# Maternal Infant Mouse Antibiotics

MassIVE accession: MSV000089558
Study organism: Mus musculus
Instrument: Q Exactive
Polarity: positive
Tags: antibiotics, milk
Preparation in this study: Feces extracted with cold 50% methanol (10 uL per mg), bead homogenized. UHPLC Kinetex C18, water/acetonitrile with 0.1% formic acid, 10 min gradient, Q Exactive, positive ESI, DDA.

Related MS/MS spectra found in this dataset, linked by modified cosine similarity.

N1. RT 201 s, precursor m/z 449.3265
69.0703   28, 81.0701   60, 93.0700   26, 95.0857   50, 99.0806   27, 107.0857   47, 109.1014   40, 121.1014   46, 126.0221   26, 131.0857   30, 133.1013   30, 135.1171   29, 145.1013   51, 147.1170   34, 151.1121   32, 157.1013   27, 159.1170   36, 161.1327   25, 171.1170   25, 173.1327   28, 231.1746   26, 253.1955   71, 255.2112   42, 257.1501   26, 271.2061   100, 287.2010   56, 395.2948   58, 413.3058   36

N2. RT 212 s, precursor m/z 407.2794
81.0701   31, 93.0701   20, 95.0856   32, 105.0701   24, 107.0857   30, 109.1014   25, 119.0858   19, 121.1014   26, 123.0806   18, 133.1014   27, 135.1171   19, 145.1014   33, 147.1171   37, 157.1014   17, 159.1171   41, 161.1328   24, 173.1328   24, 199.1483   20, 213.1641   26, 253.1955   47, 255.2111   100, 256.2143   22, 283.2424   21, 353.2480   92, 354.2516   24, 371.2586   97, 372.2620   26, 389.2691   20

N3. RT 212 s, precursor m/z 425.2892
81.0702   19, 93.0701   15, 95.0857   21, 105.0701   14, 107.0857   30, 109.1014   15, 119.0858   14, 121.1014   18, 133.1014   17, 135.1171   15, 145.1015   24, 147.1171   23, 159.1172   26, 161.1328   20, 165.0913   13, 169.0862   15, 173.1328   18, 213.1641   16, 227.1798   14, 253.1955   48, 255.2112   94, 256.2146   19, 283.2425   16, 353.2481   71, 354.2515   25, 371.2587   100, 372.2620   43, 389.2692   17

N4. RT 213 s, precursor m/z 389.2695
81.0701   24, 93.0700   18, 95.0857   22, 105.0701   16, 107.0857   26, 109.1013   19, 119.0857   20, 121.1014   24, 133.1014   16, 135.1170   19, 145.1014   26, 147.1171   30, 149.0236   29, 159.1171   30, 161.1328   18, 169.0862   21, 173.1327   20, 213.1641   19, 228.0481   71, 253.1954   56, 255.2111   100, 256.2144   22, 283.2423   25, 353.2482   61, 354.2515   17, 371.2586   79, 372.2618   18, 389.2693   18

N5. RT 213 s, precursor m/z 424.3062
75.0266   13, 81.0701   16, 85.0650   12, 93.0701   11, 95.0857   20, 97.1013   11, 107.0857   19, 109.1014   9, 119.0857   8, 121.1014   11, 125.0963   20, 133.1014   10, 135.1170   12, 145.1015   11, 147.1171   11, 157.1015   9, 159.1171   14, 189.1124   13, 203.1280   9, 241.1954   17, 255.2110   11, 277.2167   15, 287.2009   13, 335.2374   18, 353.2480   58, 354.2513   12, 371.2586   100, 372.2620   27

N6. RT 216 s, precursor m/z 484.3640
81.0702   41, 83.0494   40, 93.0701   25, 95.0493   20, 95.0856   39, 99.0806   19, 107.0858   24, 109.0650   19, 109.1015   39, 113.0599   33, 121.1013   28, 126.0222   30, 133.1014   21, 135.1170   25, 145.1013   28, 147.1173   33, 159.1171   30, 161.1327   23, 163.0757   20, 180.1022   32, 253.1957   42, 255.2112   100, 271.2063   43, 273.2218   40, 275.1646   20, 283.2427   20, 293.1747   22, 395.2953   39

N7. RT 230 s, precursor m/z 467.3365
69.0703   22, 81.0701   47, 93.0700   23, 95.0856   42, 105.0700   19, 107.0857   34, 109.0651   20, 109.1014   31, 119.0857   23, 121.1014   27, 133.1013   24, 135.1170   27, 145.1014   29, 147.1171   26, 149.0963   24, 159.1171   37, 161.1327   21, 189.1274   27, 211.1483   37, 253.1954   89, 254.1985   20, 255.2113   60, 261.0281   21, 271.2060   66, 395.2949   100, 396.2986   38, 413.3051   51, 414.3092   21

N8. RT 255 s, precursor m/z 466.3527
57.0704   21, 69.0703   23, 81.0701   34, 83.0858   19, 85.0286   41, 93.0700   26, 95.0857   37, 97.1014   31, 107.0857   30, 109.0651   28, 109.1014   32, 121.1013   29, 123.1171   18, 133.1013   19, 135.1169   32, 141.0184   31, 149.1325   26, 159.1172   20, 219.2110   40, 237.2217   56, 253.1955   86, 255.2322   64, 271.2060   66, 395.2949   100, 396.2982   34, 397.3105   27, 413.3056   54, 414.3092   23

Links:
N7 - N8: 0.9839 (+O -HN)
N7 - N3: 42.0474 (+C3H6)
N7 - N1: 18.0101 (+H2O)
N6 - N7: 17.0275 (+H3N)
N3 - N2: 18.0098 (+H2O)
N3 - N4: 36.0197 (+H4O2)
N3 - N5: 0.9830 (+O -HN)

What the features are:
N8: Assigned ions: 395.2949 C27H39O2+, 255.2322 C16H31O2+, 253.1955 C19H25+, 237.2217 C16H29O+. Level 3: CAR 20:3;O | C27H47NO5 | [M+H]+.
N7: Peaks explained: 413.3051 C27H41O3+, 395.2949 C27H39O2+, 255.2113 C19H27+, 253.1954 C19H25+. Likely formula C27H46O6 ([M+H]+, ion C27H47O6+). Likely class: Steroids and steroid derivatives.
N3: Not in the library, but it fragments like Varanic acid (CC(CCC(O)C(C)C(=O)O)C1CCC2C3C(O)CC4CC(O)CCC4(C)C3CC(O)C12C) offset by -42.0470 = -C3H6. So [M+H]+ of C24H40O6. Treat the relationship as a lead only.
N1: The ion is best explained as C27H45O5+.
N6: Fragment formulas: 255.2112 C19H27+, 253.1957 C19H25+, 109.1015 C8H13+, 95.0856 C7H11+, 83.0494 C5H7O+, 81.0702 C6H9+. The ion is C27H50NO6+. Likely class: Steroids and steroid derivatives.
N2: Level 3: related to the [M+H-H2O]+ ion of Muricholic acid, CC(CCC(=O)O)C1CCC2C3C(O)C(O)C4CC(O)CCC4(C)C3CCC12C, with +O (+15.9949 Da). Ion formula C24H39O5+. The formula is firmer than the structure.
N4: The ion is C24H37O4+. Possibly an in-source product of N2.
N5: Peaks explained: 371.2586 C24H35O3+, 353.2480 C24H33O2+, 335.2374 C24H31O+, 125.0963 C8H13O+, 107.0857 C8H11+, 95.0857 C7H11+. Likely formula C24H38O5 ([M+NH4]+, ion C24H42NO5+). Likely class: Steroids and steroid derivatives.
